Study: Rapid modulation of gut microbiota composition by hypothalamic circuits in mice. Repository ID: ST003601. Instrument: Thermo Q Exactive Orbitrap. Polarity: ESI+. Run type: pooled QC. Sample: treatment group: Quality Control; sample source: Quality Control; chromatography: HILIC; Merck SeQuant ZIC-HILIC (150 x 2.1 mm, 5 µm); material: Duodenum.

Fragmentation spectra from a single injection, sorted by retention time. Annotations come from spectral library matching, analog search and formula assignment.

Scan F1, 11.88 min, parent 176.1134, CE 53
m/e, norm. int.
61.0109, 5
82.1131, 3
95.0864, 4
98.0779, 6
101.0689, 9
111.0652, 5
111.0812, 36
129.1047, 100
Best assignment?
No annotation.

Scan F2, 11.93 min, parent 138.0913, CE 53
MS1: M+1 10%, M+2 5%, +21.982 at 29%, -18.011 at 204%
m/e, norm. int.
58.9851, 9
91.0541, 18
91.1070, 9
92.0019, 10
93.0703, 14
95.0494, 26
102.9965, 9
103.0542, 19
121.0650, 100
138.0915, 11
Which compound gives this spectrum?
Ion formula C8H12NO+; adduct and structure open.
Peak assignments: 91.0541 = C7H7+ (loss of CH5NO); 93.0703 = C7H9+ (loss of CH3NO); 95.0494 = C6H7O+ (loss of C2H5N); 103.0542 = C8H7+ (loss of H2O + NH3); 121.0650 = C8H9O+ (loss of NH3); 138.0915 = precursor

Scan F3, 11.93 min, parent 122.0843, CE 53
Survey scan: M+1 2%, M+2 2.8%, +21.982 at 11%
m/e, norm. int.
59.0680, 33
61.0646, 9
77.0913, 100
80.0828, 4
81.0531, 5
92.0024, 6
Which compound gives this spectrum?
Not annotated.

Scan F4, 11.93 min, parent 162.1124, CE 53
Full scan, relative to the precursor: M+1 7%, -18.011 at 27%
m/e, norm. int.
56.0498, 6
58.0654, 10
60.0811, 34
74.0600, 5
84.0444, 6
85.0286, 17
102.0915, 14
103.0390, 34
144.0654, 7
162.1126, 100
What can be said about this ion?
Ion formula C7H16NO3+; adduct and structure open.
Peak assignments: 56.0498 = C3H6N+ (loss of C4H10O3); 58.0654 = C3H8N+ (loss of C4H8O3); 60.0811 = C3H10N+ (loss of C4H6O3); 74.0600 = C3H8NO+ (loss of C4H8O2); 84.0444 = C4H6NO+ (loss of C3H10O2); 85.0286 = C4H5O2+ (loss of C3H11NO); 102.0915 = C5H12NO+ (loss of C2H4O2); 103.0390 = C4H7O3+ (loss of C3H9N); 162.1126 = precursor

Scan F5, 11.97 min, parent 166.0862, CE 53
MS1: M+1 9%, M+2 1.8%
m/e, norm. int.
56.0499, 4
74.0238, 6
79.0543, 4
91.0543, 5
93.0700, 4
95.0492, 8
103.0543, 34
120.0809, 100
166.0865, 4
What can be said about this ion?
Level 2: Phenylalanine | C9H11NO2 | [M+H]+ | NC(Cc1ccccc1)C(=O)O.
Peak assignments: 79.0543 = C6H7+ (piece *c1ccccc1); 91.0543 = C7H7+ benzyl/tropylium; 93.0700 = C7H9+ (piece *Cc1ccccc1); 95.0492 = C6H7O+ (loss of C3H5NO); 103.0543 = C8H7+ (loss of CH5NO2); 120.0809 = C8H10N+ phenylalanine immonium; 166.0865 = precursor

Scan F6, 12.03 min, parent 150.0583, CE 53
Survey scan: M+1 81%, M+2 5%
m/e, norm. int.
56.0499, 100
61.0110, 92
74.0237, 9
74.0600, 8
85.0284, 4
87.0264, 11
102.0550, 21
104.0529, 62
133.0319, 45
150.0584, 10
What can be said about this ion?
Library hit: Methionine; C5H11NO2S; [M+H]+; NC(CCSC)C(=O)O.
Peak assignments: 56.0499 = C3H6N+ (loss of C2H6O2S); 61.0110 = C2H5S+ (loss of C3H7NO2); 74.0237 = C2H4NO2+ (loss of C3H8S); 74.0600 = C3H8NO+ (loss of C2H4OS); 85.0284 = C4H5O2+ (loss of CH7NS); 87.0264 = C4H7S+ (loss of CH5NO2); 102.0550 = C4H8NO2+ (loss of CH4S); 104.0529 = C4H10NS+ (loss of CH2O2); 133.0319 = C5H9O2S+ (loss of NH3); 150.0584 = precursor

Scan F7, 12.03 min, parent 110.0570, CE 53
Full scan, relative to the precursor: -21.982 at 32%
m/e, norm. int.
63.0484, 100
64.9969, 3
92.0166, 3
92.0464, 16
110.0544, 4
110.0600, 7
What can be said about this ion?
Unknown.

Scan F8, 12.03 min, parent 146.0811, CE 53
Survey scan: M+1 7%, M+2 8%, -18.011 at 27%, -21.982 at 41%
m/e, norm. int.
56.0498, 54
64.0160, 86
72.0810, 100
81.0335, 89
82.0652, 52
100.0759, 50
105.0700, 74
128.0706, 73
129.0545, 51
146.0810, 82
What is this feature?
Ion C6H12NO3+, likely [M+H]+ of C6H11NO3; structure open.
Candidates for C6H11NO3 [M+H]+, with the chance of each: 0.05 2-amino-5-hydroxyhex-5-enoic acid, C=C(O)CCC(N)C(=O)O; 0.04 2-amino-3-(hydroxymethyl)pent-3-enoic acid, CC=C(CO)C(N)C(=O)O; 0.04 6-amino-2-oxohexanoic acid, NCCCCC(=O)C(=O)O; 0.03 3-amino-4-methyl-2-oxopentanoic acid, CC(C)C(N)C(=O)C(=O)O; 0.84 not listed
Peak assignments: 56.0498 = C3H6N+ (loss of C3H6O3); 72.0810 = C4H10N+ (loss of C2H2O3); 81.0335 = C5H5O+ (loss of CH7NO2); 82.0652 = C5H8N+ (loss of CH2O2 + H2O); 100.0759 = C5H10NO+ (loss of CH2O2); 128.0706 = C6H10NO2+ (loss of H2O); 129.0545 = C6H9O3+ (loss of NH3); 146.0810 = precursor

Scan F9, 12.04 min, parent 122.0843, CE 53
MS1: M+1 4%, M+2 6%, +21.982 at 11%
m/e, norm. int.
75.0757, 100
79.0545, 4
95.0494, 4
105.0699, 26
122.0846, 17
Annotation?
Not annotated.

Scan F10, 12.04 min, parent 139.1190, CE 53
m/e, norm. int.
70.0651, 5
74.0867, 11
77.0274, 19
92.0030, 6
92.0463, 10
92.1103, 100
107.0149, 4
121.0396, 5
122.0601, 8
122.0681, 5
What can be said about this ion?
No confident match or formula.

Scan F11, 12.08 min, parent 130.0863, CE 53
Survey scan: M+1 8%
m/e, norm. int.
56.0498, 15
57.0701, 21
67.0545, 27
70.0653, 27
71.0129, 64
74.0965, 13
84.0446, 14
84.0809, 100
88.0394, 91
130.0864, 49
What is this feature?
Ion C6H12NO2+, likely [M+H]+ of C6H11NO2; structure open.
Peak assignments: 56.0498 = C3H6N+ (loss of C3H6O2); 57.0701 = C4H9+ (loss of C2H3NO2); 67.0545 = C5H7+ (loss of CH5NO2); 70.0653 = C4H8N+ (loss of C2H4O2); 71.0129 = C3H3O2+ (loss of C3H9N); 74.0965 = C4H12N+ (loss of C2O2); 84.0446 = C4H6NO+ (loss of C2H6O); 84.0809 = C5H10N+ (loss of CH2O2); 88.0394 = C3H6NO2+ (loss of C3H6); 130.0864 = precursor

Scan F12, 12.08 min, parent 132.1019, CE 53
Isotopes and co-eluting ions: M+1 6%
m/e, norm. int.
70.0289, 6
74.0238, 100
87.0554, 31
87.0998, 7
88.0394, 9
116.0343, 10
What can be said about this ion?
Ion C6H14NO2+, likely [M+H]+ of C6H13NO2; structure open.
Candidates for C6H13NO2 [M+H]+, with the chance of each: 0.38 Leucine, CC(C)CC(N)C(=O)O; 0.03 Isoleucine, CCC(C)C(N)C(=O)O; 0.59 not listed
Peak assignments: 70.0289 = C3H4NO+ (loss of C3H10O); 74.0238 = C2H4NO2+ (loss of C4H10); 88.0394 = C3H6NO2+ (loss of C3H8)
